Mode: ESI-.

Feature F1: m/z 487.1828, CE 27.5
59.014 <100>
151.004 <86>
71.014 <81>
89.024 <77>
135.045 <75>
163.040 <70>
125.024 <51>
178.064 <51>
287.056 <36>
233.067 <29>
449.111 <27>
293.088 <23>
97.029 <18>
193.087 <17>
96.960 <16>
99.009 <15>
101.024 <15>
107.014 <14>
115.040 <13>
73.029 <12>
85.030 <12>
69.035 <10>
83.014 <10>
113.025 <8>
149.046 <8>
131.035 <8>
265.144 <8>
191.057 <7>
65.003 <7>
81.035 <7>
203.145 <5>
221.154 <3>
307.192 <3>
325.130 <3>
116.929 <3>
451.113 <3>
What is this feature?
C22H31O12-; most likely C22H32O12 as [M-H]-. No structure assigned.
Fragment ions: m/z 59.014 C2H3O2-; m/z 65.003 C4HO-; m/z 69.035 C4H5O-; m/z 71.014 C3H3O2-; m/z 73.029 C3H5O2-; m/z 81.035 C5H5O-; m/z 83.014 C4H3O2-; m/z 85.030 C4H5O2-; m/z 89.024 C3H5O3-; m/z 97.029 C5H5O2-; m/z 99.009 C4H3O3-; m/z 101.024 C4H5O3-; m/z 113.025 C5H5O3-; m/z 115.040 C5H7O3-; m/z 125.024 C6H5O3-; m/z 131.035 C5H7O4-; m/z 135.045 C8H7O2-; m/z 149.046 C5H9O5-; m/z 163.040 C9H7O3-; m/z 178.064 C10H10O3-•; m/z 191.057 C7H11O6-; m/z 193.087 C11H13O3-; m/z 203.145 C14H19O-; m/z 233.067 C9H13O7-; m/z 265.144 C15H21O4-; m/z 293.088 C11H17O9-

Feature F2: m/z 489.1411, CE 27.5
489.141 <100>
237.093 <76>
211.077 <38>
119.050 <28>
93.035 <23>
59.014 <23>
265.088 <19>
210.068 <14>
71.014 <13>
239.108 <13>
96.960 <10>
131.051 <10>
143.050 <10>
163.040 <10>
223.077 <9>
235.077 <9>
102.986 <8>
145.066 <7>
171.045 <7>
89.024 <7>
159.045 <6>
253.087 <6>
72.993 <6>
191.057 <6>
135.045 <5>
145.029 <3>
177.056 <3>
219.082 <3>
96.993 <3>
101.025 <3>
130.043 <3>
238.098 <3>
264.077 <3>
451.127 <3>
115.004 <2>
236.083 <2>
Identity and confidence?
C24H25O11-; most likely C24H26O11 as [M-H]-. No structure assigned.
Fragment ions: m/z 59.014 C2H3O2-; m/z 71.014 C3H3O2-; m/z 72.993 C2HO3-; m/z 89.024 C3H5O3-; m/z 93.035 C6H5O-; m/z 119.050 C8H7O-; m/z 131.051 C9H7O-; m/z 135.045 C8H7O2-; m/z 143.050 C10H7O-; m/z 145.029 C9H5O2-; m/z 145.066 C10H9O-; m/z 159.045 C10H7O2-; m/z 163.040 C9H7O3-; m/z 171.045 C11H7O2-; m/z 177.056 C10H9O3-; m/z 191.057 C7H11O6-; m/z 210.068 C14H10O2-•; m/z 211.077 C14H11O2-; m/z 223.077 C15H11O2-; m/z 235.077 C16H11O2-; m/z 237.093 C16H13O2-; m/z 239.108 C16H15O2-; m/z 253.087 C16H13O3-; m/z 265.088 C17H13O3-; m/z 489.141 C24H25O11- (precursor)

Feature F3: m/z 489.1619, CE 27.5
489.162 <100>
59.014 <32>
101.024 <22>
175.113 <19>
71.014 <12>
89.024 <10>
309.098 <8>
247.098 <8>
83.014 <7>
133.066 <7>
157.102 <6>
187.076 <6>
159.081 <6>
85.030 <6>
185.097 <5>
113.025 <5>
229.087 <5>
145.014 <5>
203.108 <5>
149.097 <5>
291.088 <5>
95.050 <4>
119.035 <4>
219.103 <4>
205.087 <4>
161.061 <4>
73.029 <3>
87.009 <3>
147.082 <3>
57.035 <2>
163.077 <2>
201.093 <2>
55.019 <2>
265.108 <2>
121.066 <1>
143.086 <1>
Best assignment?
Ion formula C21H29O13-; adduct and structure open.
Fragment ions: m/z 55.019 C3H3O-; m/z 57.035 C3H5O-; m/z 59.014 C2H3O2-; m/z 71.014 C3H3O2-; m/z 73.029 C3H5O2-; m/z 83.014 C4H3O2-; m/z 85.030 C4H5O2-; m/z 87.009 C3H3O3-; m/z 89.024 C3H5O3-; m/z 95.050 C6H7O-; m/z 101.024 C4H5O3-; m/z 113.025 C5H5O3-; m/z 119.035 C4H7O4-; m/z 121.066 C8H9O-; m/z 133.066 C9H9O-; m/z 143.086 C11H11-; m/z 145.014 C5H5O5-; m/z 147.082 C10H11O-; m/z 149.097 C10H13O-; m/z 157.102 C12H13-; m/z 159.081 C11H11O-; m/z 161.061 C10H9O2-; m/z 163.077 C10H11O2-; m/z 175.113 C12H15O-; m/z 185.097 C13H13O-; m/z 187.076 C12H11O2-; m/z 201.093 C13H13O2-; m/z 203.108 C13H15O2-; m/z 205.087 C12H13O3-; m/z 219.103 C13H15O3-; m/z 229.087 C14H13O3-; m/z 247.098 C14H15O4-; m/z 265.108 C14H17O5-; m/z 291.088 C15H15O6-; m/z 309.098 C15H17O7-; m/z 489.162 C21H29O13- (precursor)

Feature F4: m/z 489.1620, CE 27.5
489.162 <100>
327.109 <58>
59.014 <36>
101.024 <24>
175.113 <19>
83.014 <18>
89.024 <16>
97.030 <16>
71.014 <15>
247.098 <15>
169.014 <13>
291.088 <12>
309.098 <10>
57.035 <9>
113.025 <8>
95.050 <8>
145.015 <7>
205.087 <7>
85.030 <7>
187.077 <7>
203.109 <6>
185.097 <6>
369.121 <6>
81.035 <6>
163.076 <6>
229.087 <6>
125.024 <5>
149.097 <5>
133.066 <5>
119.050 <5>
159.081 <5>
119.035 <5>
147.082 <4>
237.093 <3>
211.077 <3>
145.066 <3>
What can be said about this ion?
C21H29O13-; most likely C21H30O13 as [M-H]-. No structure assigned.
Fragment ions: m/z 57.035 C3H5O-; m/z 59.014 C2H3O2-; m/z 71.014 C3H3O2-; m/z 81.035 C5H5O-; m/z 83.014 C4H3O2-; m/z 85.030 C4H5O2-; m/z 89.024 C3H5O3-; m/z 95.050 C6H7O-; m/z 97.030 C5H5O2-; m/z 101.024 C4H5O3-; m/z 113.025 C5H5O3-; m/z 119.035 C4H7O4-; m/z 119.050 C8H7O-; m/z 125.024 C6H5O3-; m/z 133.066 C9H9O-; m/z 145.015 C5H5O5-; m/z 145.066 C10H9O-; m/z 147.082 C10H11O-; m/z 149.097 C10H13O-; m/z 159.081 C11H11O-; m/z 163.076 C10H11O2-; m/z 169.014 C7H5O5-; m/z 175.113 C12H15O-; m/z 185.097 C13H13O-; m/z 187.077 C12H11O2-; m/z 203.109 C13H15O2-; m/z 205.087 C12H13O3-; m/z 211.077 C14H11O2-; m/z 229.087 C14H13O3-; m/z 237.093 C16H13O2-; m/z 247.098 C14H15O4-; m/z 291.088 C15H15O6-; m/z 309.098 C15H17O7-; m/z 327.109 C15H19O8-; m/z 489.162 C21H29O13- (precursor)

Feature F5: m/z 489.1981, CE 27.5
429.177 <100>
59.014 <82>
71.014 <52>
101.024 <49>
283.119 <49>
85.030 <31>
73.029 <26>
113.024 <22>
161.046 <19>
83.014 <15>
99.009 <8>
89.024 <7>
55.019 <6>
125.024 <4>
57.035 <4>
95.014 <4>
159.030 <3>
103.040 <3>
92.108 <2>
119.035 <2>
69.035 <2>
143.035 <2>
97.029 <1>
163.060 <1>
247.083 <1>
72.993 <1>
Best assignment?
Ion formula C22H33O12-; adduct and structure open.
Fragment ions: m/z 55.019 C3H3O-; m/z 57.035 C3H5O-; m/z 59.014 C2H3O2-; m/z 71.014 C3H3O2-; m/z 73.029 C3H5O2-; m/z 83.014 C4H3O2-; m/z 85.030 C4H5O2-; m/z 89.024 C3H5O3-; m/z 99.009 C4H3O3-; m/z 101.024 C4H5O3-; m/z 113.024 C5H5O3-; m/z 125.024 C6H5O3-; m/z 161.046 C6H9O5-; m/z 283.119 C14H19O6-; m/z 429.177 C20H29O10- (C2H4O2 lost)

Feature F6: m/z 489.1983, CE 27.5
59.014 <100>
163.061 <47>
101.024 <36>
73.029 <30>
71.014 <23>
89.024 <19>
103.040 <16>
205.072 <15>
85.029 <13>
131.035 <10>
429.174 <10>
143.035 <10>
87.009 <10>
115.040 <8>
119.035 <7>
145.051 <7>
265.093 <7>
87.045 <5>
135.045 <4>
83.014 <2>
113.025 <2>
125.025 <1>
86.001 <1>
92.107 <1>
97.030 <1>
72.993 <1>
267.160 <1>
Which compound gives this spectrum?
Ion formula C22H33O12-; adduct and structure open. Class: Organooxygen compounds.
Fragment ions: m/z 59.014 C2H3O2-; m/z 71.014 C3H3O2-; m/z 73.029 C3H5O2-; m/z 85.029 C4H5O2-; m/z 87.009 C3H3O3-; m/z 87.045 C4H7O2-; m/z 89.024 C3H5O3-; m/z 101.024 C4H5O3-; m/z 103.040 C4H7O3-; m/z 115.040 C5H7O3-; m/z 119.035 C4H7O4-; m/z 131.035 C5H7O4-; m/z 143.035 C6H7O4-; m/z 145.051 C6H9O4-; m/z 163.061 C6H11O5-; m/z 205.072 C8H13O6-; m/z 265.093 C10H17O8-

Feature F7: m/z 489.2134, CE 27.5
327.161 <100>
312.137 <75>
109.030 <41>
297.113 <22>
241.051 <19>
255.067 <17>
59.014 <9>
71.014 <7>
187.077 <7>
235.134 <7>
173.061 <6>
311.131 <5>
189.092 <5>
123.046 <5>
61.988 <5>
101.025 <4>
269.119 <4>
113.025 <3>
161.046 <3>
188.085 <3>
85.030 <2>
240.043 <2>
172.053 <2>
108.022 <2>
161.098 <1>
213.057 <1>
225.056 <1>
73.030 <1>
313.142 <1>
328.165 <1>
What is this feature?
C26H33O9-; most likely C26H34O9 as [M-H]-. No structure assigned.
Fragment ions: m/z 59.014 C2H3O2-; m/z 71.014 C3H3O2-; m/z 101.025 C4H5O3-; m/z 109.030 C6H5O2-; m/z 123.046 C7H7O2-; m/z 173.061 C11H9O2-; m/z 187.077 C12H11O2-; m/z 189.092 C12H13O2-; m/z 235.134 C14H19O3-; m/z 241.051 C14H9O4-; m/z 255.067 C15H11O4-; m/z 269.119 C17H17O3-; m/z 297.113 C18H17O4-; m/z 312.137 C19H20O4-•; m/z 327.161 C20H23O4-

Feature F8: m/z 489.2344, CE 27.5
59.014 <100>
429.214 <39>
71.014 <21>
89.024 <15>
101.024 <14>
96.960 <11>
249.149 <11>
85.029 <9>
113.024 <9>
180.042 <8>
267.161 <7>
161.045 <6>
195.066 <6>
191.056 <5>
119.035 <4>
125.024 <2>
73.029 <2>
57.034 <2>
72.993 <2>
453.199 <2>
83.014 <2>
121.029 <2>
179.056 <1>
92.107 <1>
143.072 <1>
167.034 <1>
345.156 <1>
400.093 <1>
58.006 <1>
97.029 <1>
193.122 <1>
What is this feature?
Ion formula C23H37O11-; adduct and structure open.
Fragment ions: m/z 59.014 C2H3O2-; m/z 71.014 C3H3O2-; m/z 85.029 C4H5O2-; m/z 89.024 C3H5O3-; m/z 101.024 C4H5O3-; m/z 113.024 C5H5O3-; m/z 161.045 C6H9O5-; m/z 191.056 C7H11O6-; m/z 249.149 C15H21O3-; m/z 267.161 C15H23O4-; m/z 429.214 C21H33O9- (C2H4O2 lost)

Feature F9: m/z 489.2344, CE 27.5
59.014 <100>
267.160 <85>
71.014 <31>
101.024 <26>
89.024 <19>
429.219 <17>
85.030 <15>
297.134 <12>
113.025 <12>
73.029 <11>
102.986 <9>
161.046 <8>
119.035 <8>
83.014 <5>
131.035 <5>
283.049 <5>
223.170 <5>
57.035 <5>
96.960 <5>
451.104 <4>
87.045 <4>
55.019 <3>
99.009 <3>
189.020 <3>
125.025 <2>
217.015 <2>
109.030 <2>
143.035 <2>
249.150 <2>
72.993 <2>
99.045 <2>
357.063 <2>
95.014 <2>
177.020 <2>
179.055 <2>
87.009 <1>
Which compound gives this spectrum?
Ion formula C23H37O11-; adduct and structure open.
Fragment ions: m/z 57.035 C3H5O-; m/z 59.014 C2H3O2-; m/z 71.014 C3H3O2-; m/z 73.029 C3H5O2-; m/z 83.014 C4H3O2-; m/z 85.030 C4H5O2-; m/z 89.024 C3H5O3-; m/z 101.024 C4H5O3-; m/z 113.025 C5H5O3-; m/z 119.035 C4H7O4-; m/z 131.035 C5H7O4-; m/z 161.046 C6H9O5-; m/z 223.170 C14H23O2-; m/z 267.160 C15H23O4-; m/z 297.134 C15H21O6-

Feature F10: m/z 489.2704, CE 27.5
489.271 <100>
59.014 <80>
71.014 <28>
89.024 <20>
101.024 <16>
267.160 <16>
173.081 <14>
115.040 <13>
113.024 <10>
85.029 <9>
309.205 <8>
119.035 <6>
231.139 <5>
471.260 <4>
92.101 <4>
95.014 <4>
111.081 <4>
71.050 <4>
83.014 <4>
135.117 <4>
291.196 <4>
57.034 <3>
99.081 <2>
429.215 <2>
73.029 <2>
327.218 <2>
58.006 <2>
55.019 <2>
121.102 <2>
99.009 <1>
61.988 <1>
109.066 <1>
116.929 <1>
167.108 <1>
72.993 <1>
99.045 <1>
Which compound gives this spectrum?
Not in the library, but it fragments like Geranyl 6-O-alpha-L-arabinofuranosyl-beta-D-glucopyranoside (CC(C)=CCCC(C)=CCOC1OC(COC2OC(CO)C(O)C2O)C(O)C(O)C1O) offset by +42.0470 = +C3H6. So [M-H]- of C24H42O10. The scaffold is a hypothesis.
Fragment ions: m/z 55.019 C3H3O-; m/z 57.034 C3H5O-; m/z 59.014 C2H3O2-; m/z 71.014 C3H3O2-; m/z 72.993 C2HO3-; m/z 73.029 C3H5O2-; m/z 83.014 C4H3O2-; m/z 85.029 C4H5O2-; m/z 89.024 C3H5O3-; m/z 95.014 C5H3O2-; m/z 99.009 C4H3O3-; m/z 99.081 C6H11O-; m/z 101.024 C4H5O3-; m/z 111.081 C7H11O-; m/z 113.024 C5H5O3-; m/z 115.040 C5H7O3-; m/z 173.081 C8H13O4-; m/z 489.271 C24H41O10- (precursor)

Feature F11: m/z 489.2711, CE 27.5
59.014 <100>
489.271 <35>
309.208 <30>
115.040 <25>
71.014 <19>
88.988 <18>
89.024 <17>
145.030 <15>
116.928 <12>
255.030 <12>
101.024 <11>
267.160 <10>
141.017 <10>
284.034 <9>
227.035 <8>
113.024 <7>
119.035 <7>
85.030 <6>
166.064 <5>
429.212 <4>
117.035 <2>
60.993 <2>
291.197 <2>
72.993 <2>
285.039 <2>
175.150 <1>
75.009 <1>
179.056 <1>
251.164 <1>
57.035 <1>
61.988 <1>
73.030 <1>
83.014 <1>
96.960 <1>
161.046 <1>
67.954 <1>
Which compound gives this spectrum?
C24H41O10-; most likely C24H42O10 as [M-H]-. No structure assigned.
Chance of each structure for C24H42O10 [M-H]-: CCC=CCC(OC1OC(CO)C(O)C(O)C1O)C(O)C=CC(O)CCCCCCCC(=O)O (in silico): 12%; not listed: 88%
Fragment ions: m/z 59.014 C2H3O2-; m/z 71.014 C3H3O2-; m/z 85.030 C4H5O2-; m/z 88.988 C2HO4-; m/z 89.024 C3H5O3-; m/z 101.024 C4H5O3-; m/z 113.024 C5H5O3-; m/z 115.040 C5H7O3-; m/z 119.035 C4H7O4-; m/z 145.030 C9H5O2-; m/z 227.035 C13H7O4-; m/z 267.160 C15H23O4-; m/z 309.208 C18H29O4-; m/z 489.271 C24H41O10- (precursor)

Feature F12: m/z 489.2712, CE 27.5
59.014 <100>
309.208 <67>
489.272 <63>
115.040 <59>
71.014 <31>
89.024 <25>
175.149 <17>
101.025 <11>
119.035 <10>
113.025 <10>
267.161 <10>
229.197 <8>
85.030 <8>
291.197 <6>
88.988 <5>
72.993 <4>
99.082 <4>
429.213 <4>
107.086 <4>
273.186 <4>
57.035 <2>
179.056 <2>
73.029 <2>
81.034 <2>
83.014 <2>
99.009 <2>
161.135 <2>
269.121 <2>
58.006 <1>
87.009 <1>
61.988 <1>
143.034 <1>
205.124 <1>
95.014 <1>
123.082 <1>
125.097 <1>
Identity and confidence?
C24H41O10-; most likely C24H42O10 as [M-H]-. No structure assigned. Class: Fatty Acyls.
Chance of each structure for C24H42O10 [M-H]-: CCC=CCC(OC1OC(CO)C(O)C(O)C1O)C(O)C=CC(O)CCCCCCCC(=O)O (in silico): 12%; not listed: 88%
Fragment ions: m/z 59.014 C2H3O2-; m/z 71.014 C3H3O2-; m/z 72.993 C2HO3-; m/z 85.030 C4H5O2-; m/z 88.988 C2HO4-; m/z 89.024 C3H5O3-; m/z 99.082 C6H11O-; m/z 101.025 C4H5O3-; m/z 113.025 C5H5O3-; m/z 115.040 C5H7O3-; m/z 119.035 C4H7O4-; m/z 175.149 C13H19-; m/z 229.197 C17H25-; m/z 267.161 C15H23O4-; m/z 291.197 C18H27O3-; m/z 309.208 C18H29O4-; m/z 429.213 C21H33O9- (C3H8O lost); m/z 489.272 C24H41O10- (precursor)

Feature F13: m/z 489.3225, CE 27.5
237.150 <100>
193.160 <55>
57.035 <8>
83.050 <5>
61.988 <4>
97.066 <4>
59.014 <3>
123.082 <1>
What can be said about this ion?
Ion formula probably C29H45O6-.
Fragment ions: m/z 57.035 C3H5O-; m/z 83.050 C5H7O-; m/z 193.160 C13H21O-; m/z 237.150 C14H21O3-

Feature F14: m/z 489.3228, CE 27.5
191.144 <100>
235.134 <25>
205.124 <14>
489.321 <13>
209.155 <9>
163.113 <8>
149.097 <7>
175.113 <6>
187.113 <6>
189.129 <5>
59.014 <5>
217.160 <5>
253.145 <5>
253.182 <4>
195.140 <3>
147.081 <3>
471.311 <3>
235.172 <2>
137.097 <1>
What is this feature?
C29H45O6-; most likely C29H46O6 as [M-H]-. No structure assigned. Class: Prenol lipids.
Fragment ions: m/z 59.014 C2H3O2-; m/z 149.097 C10H13O-; m/z 163.113 C11H15O-; m/z 175.113 C12H15O-; m/z 187.113 C13H15O-; m/z 189.129 C13H17O-; m/z 191.144 C13H19O-; m/z 205.124 C13H17O2-; m/z 209.155 C13H21O2-; m/z 217.160 C15H21O-; m/z 235.134 C14H19O3-; m/z 253.145 C14H21O4-; m/z 489.321 C29H45O6- (precursor)

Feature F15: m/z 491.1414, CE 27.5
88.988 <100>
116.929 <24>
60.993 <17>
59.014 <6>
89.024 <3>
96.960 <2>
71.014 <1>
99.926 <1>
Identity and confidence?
Ion formula C20H27O14-; adduct and structure open.
Fragment ions: m/z 59.014 C2H3O2-; m/z 60.993 CHO3-; m/z 88.988 C2HO4-

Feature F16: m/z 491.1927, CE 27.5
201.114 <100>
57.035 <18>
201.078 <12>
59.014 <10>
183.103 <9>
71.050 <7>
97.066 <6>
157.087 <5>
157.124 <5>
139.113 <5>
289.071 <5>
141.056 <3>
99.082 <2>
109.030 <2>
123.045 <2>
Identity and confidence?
Ion formula probably C25H31O10-.
Fragment ions: m/z 57.035 C3H5O-; m/z 59.014 C2H3O2-; m/z 71.050 C4H7O-; m/z 97.066 C6H9O-; m/z 139.113 C9H15O-; m/z 157.087 C8H13O3-; m/z 157.124 C9H17O2-; m/z 183.103 C10H15O3-; m/z 201.078 C9H13O5-; m/z 201.114 C10H17O4-; m/z 289.071 C15H13O6-

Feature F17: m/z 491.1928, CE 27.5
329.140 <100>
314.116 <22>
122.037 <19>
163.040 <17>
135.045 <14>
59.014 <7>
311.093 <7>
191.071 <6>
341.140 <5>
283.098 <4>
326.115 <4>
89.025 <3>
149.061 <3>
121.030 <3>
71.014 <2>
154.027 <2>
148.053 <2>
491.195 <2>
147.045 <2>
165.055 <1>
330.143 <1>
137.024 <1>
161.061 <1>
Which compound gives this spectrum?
C25H31O10-; most likely C25H32O10 as [M-H]-. No structure assigned.
Fragment ions: m/z 59.014 C2H3O2-; m/z 122.037 C7H6O2-•; m/z 135.045 C8H7O2-; m/z 163.040 C9H7O3-; m/z 191.071 C11H11O3-; m/z 283.098 C17H15O4-; m/z 311.093 C18H15O5-; m/z 314.116 C18H18O5-•; m/z 329.140 C19H21O5-; m/z 341.140 C20H21O5-; m/z 491.195 C25H31O10- (precursor)

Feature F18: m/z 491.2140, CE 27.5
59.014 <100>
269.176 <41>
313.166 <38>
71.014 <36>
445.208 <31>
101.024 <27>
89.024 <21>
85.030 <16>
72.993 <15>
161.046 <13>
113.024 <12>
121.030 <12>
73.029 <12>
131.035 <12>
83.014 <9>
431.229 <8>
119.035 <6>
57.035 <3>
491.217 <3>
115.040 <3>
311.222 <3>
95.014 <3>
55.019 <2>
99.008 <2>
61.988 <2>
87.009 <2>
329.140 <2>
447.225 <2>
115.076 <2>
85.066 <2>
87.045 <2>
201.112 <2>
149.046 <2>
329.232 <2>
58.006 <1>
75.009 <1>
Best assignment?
Ion formula C22H35O12-; adduct and structure open.
Fragment ions: m/z 59.014 C2H3O2-; m/z 71.014 C3H3O2-; m/z 72.993 C2HO3-; m/z 73.029 C3H5O2-; m/z 83.014 C4H3O2-; m/z 85.030 C4H5O2-; m/z 89.024 C3H5O3-; m/z 101.024 C4H5O3-; m/z 113.024 C5H5O3-; m/z 119.035 C4H7O4-; m/z 121.030 C7H5O2-; m/z 131.035 C5H7O4-; m/z 161.046 C6H9O5-; m/z 269.176 C15H25O4-; m/z 313.166 C16H25O6-; m/z 445.208 C21H33O10- (CH2O2 lost); m/z 491.217 C22H35O12- (precursor)

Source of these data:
Organism listed for the study: Illicium henryi
MS platform: Q Exactive
Study: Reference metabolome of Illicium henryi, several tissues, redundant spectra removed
